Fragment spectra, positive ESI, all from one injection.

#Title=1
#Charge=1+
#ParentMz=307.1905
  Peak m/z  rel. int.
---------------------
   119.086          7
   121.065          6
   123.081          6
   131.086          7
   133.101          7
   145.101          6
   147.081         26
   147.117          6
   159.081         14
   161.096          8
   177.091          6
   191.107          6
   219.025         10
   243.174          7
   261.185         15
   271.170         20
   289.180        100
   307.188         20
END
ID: The ion is C18H27O4+. Confidence 1.00. It comes off at 16.7 min.
Peak formulas, by exact mass: 119.086 C9H11+; 121.065 C8H9O+; 123.081 C8H11O+; 131.086 C10H11+; 133.101 C10H13+; 145.101 C11H13+; 147.081 C10H11O+; 147.117 C11H15+; 159.081 C11H11O+; 161.096 C11H13O+; 177.091 C11H13O2+; 191.107 C12H15O2+; 243.174 C17H23O+ loss of CH2O2 + H2O; 261.185 C17H25O2+ loss of CH2O2; 271.170 C18H23O2+ loss of 2 H2O; 289.180 C18H25O3+ loss of H2O; 307.188 C18H27O4+ precursor

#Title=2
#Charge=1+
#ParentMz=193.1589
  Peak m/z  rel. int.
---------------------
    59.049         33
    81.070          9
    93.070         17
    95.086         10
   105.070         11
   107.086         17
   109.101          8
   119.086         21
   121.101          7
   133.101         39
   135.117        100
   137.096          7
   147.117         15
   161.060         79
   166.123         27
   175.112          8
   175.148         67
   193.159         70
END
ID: The ion is C13H21O+. May be an in-source fragment. Confidence 1.00. It comes off at 16.8 min.
Peak formulas, by exact mass: 59.049 C3H7O+; 81.070 C6H9+; 93.070 C7H9+; 95.086 C7H11+ loss of C6H10O; 105.070 C8H9+ loss of C5H12O; 107.086 C8H11+ loss of C5H10O; 109.101 C8H13+ loss of C5H8O; 119.086 C9H11+ loss of C4H10O; 133.101 C10H13+ loss of C3H8O; 135.117 C10H15+ loss of C3H6O; 137.096 C9H13O+ loss of C4H8; 147.117 C11H15+ loss of C2H6O; 175.148 C13H19+ loss of H2O; 193.159 C13H21O+ precursor

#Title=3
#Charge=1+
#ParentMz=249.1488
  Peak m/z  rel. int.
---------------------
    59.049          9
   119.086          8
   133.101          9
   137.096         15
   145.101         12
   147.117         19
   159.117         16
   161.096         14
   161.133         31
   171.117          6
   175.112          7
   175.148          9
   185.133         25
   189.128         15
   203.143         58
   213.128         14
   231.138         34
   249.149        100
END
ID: The ion is C15H21O3+. Likely class: Prenol lipids. Confidence 1.00. It comes off at 16.9 min.
Peak formulas, by exact mass: 59.049 C3H7O+; 119.086 C9H11+; 133.101 C10H13+; 137.096 C9H13O+; 145.101 C11H13+; 147.117 C11H15+; 159.117 C12H15+ loss of C3H6O3; 161.096 C11H13O+ loss of C4H8O2; 161.133 C12H17+ loss of C3H4O3; 171.117 C13H15+ loss of C2H6O3; 175.112 C12H15O+ loss of C3H6O2; 175.148 C13H19+ loss of C2H2O3; 185.133 C14H17+ loss of CH2O2 + H2O; 189.128 C13H17O+ loss of C2H4O2; 203.143 C14H19O+ loss of CH2O2; 213.128 C15H17O+ loss of 2 H2O; 231.138 C15H19O2+ loss of H2O; 249.149 C15H21O3+ precursor

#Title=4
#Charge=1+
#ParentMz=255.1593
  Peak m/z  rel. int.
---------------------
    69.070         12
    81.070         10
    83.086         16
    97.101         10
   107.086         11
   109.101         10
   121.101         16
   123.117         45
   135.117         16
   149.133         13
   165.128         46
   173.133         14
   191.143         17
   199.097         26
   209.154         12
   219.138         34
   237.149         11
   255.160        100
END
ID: Likely formula C14H22O4 ([M+H]+, ion C14H23O4+). Confidence 0.91. It comes off at 16.9 min.
Peak formulas, by exact mass: 69.070 C5H9+; 81.070 C6H9+; 83.086 C6H11+; 97.101 C7H13+; 107.086 C8H11+; 109.101 C8H13+; 123.117 C9H15+; 135.117 C10H15+; 149.133 C11H17+; 165.128 C11H17O+ loss of C3H6O3; 173.133 C13H17+ loss of CH6O4; 191.143 C13H19O+ loss of CH2O2 + H2O; 199.097 C10H15O4+ loss of C4H8; 209.154 C13H21O2+ loss of CH2O2; 219.138 C14H19O2+ loss of 2 H2O; 237.149 C14H21O3+ loss of H2O; 255.160 C14H23O4+ precursor

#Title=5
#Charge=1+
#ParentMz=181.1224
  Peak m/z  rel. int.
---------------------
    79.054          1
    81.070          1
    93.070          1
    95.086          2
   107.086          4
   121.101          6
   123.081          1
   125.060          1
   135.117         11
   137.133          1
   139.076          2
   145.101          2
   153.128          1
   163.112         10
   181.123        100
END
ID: Putatively Dihydroactinidiolide (C11H16O2, [M+H]+): CC1(C)CCCC2(C)OC(=O)C=C12. It comes off at 17.0 min.
Peak formulas, by exact mass: 81.070 C6H9+; 93.070 C7H9+ loss of C4H8O2; 95.086 C7H11+ loss of C4H6O2; 107.086 C8H11+ loss of C3H6O2; 123.081 C8H11O+ loss of C3H6O; 125.060 C7H9O2+ loss of C4H8; 135.117 C10H15+ loss of CH2O2; 137.133 C10H17+ loss of CO2; 139.076 C8H11O2+ loss of C3H6; 145.101 C11H13+ loss of 2 H2O; 153.128 C10H17O+ loss of CO; 163.112 C11H15O+ loss of H2O; 181.123 C11H17O2+ precursor

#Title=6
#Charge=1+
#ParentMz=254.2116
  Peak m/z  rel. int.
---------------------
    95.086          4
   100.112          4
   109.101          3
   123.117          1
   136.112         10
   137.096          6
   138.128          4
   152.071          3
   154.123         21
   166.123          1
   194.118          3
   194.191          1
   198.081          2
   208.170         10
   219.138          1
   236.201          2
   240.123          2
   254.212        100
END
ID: The ion is C15H28NO2+. Confidence 0.97. It comes off at 17.1 min.
Peak formulas, by exact mass: 95.086 C7H11+; 100.112 C6H14N+; 109.101 C8H13+; 123.117 C9H15+; 136.112 C9H14N+; 137.096 C9H13O+; 138.128 C9H16N+; 154.123 C9H16NO+; 166.123 C10H16NO+ loss of C5H12O; 194.191 C13H24N+ loss of C2H4O2; 208.170 C13H22NO+ loss of C2H6O; 236.201 C15H26NO+ loss of H2O; 254.212 C15H28NO2+ precursor

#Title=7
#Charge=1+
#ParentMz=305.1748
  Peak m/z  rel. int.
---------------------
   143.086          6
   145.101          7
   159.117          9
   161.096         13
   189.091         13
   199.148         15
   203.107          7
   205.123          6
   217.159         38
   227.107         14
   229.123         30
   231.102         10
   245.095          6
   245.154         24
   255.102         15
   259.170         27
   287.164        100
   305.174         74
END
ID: Likely formula C18H24O4 ([M+H]+, ion C18H25O4+). Confidence 0.72. It comes off at 17.1 min.
Ranked candidates for C18H24O4 [M+H]+: CC(C=CC1(O)C(C)=C(C2CC2)C(=O)CC1(C)C)=CC(=O)O, p=0.10; CC1CCC2C3=C1C(=O)OC3(O)C1(C)CC(=O)CC1CC2C, p=0.04; something else, p=0.86
Peak formulas, by exact mass: 143.086 C11H11+; 145.101 C11H13+; 159.117 C12H15+; 161.096 C11H13O+; 189.091 C12H13O2+; 199.148 C15H19+; 203.107 C13H15O2+; 205.123 C13H17O2+; 217.159 C15H21O+ loss of C3H4O3; 227.107 C15H15O2+ loss of C3H10O2; 229.123 C15H17O2+ loss of C3H8O2; 231.102 C14H15O3+ loss of C4H10O; 245.154 C16H21O2+ loss of C2H4O2; 259.170 C17H23O2+ loss of CH2O2; 287.164 C18H23O3+ loss of H2O; 305.174 C18H25O4+ precursor

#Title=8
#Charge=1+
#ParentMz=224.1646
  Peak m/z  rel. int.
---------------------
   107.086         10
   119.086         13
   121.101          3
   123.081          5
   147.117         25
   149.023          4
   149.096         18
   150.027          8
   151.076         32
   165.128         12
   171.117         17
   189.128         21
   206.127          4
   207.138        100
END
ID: The ion is C13H22NO2+. Confidence 0.99. It comes off at 17.2 min.
Peak formulas, by exact mass: 107.086 C8H11+; 119.086 C9H11+; 123.081 C8H11O+; 147.117 C11H15+ loss of C2H7NO2; 149.096 C10H13O+ loss of C3H9NO; 151.076 C9H11O2+ loss of C4H11N; 165.128 C11H17O+ loss of C2H5NO; 171.117 C13H15+ loss of 2 H2O + NH3; 189.128 C13H17O+ loss of H2O + NH3; 207.138 C13H19O2+ loss of NH3

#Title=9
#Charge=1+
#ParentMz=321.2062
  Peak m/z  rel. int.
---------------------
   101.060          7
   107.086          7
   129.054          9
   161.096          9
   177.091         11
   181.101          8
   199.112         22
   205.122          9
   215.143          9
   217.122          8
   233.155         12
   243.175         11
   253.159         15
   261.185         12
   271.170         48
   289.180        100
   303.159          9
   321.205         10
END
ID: The ion is C19H29O4+. Likely class: Fatty Acyls. Confidence 1.00. It comes off at 17.2 min.
Peak formulas, by exact mass: 101.060 C5H9O2+; 107.086 C8H11+; 129.054 C6H9O3+; 161.096 C11H13O+; 177.091 C11H13O2+; 205.122 C13H17O2+; 215.143 C15H19O+; 217.122 C14H17O2+; 233.155 C15H21O2+ loss of C4H8O2; 243.175 C17H23O+ loss of C2H6O3; 253.159 C18H21O+ loss of CH8O3; 261.185 C17H25O2+ loss of C2H4O2; 271.170 C18H23O2+ loss of CH6O2; 289.180 C18H25O3+ loss of CH4O; 321.205 C19H29O4+ precursor

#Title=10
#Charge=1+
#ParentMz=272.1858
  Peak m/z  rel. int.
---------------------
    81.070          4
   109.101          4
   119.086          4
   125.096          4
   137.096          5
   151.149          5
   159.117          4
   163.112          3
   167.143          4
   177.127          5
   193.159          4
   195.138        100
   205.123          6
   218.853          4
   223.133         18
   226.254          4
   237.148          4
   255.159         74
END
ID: The ion is C14H26NO4+. Confidence 1.00. It comes off at 17.2 min.
Peak formulas, by exact mass: 137.096 C9H13O+; 151.149 C11H19+; 177.127 C12H17O+ loss of C2H9NO3; 193.159 C13H21O+ loss of CH5NO3; 195.138 C12H19O2+ loss of C2H7NO2; 205.123 C13H17O2+ loss of CH9NO2; 223.133 C13H19O3+ loss of CH7NO; 237.148 C14H21O3+ loss of H2O + NH3; 255.159 C14H23O4+ loss of NH3

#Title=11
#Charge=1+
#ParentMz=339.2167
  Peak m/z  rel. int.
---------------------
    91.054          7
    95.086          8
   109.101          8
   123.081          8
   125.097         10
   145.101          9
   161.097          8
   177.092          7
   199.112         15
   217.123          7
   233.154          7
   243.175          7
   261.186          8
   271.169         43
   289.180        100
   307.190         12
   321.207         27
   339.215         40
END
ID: The ion is C19H31O5+. Confidence 0.99. It comes off at 17.2 min.
Peak formulas, by exact mass: 91.054 C7H7+; 95.086 C7H11+; 109.101 C8H13+; 123.081 C8H11O+; 125.097 C8H13O+; 145.101 C11H13+; 161.097 C11H13O+; 177.092 C11H13O2+; 233.154 C15H21O2+; 243.175 C17H23O+ loss of C2H8O4; 261.186 C17H25O2+ loss of C2H6O3; 271.169 C18H23O2+ loss of CH8O3; 289.180 C18H25O3+ loss of CH6O2; 307.190 C18H27O4+ loss of CH4O; 321.207 C19H29O4+ loss of H2O; 339.215 C19H31O5+ precursor

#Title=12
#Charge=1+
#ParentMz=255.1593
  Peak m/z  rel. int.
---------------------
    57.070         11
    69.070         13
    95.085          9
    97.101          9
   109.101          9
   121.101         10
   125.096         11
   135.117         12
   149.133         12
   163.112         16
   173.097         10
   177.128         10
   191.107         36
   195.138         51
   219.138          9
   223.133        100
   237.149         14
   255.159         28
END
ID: The ion is C14H23O4+. Confidence 1.00. It comes off at 17.2 min.
Peak formulas, by exact mass: 57.070 C4H9+; 69.070 C5H9+; 95.085 C7H11+; 97.101 C7H13+; 109.101 C8H13+; 125.096 C8H13O+; 135.117 C10H15+; 149.133 C11H17+; 163.112 C11H15O+ loss of C3H8O3; 173.097 C12H13O+ loss of C2H10O3; 177.128 C12H17O+ loss of C2H6O3; 191.107 C12H15O2+ loss of C2H8O2; 195.138 C12H19O2+ loss of C2H4O2; 219.138 C14H19O2+ loss of 2 H2O; 223.133 C13H19O3+ loss of CH4O; 237.149 C14H21O3+ loss of H2O; 255.159 C14H23O4+ precursor

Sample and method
Source given for the study: environmental samples
Study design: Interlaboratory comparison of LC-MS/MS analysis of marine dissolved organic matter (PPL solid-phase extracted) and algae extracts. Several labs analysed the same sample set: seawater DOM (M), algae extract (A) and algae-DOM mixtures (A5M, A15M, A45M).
Extract: PPL solid-phase extraction
Material: algae extract
Method: laboratory 24
Study: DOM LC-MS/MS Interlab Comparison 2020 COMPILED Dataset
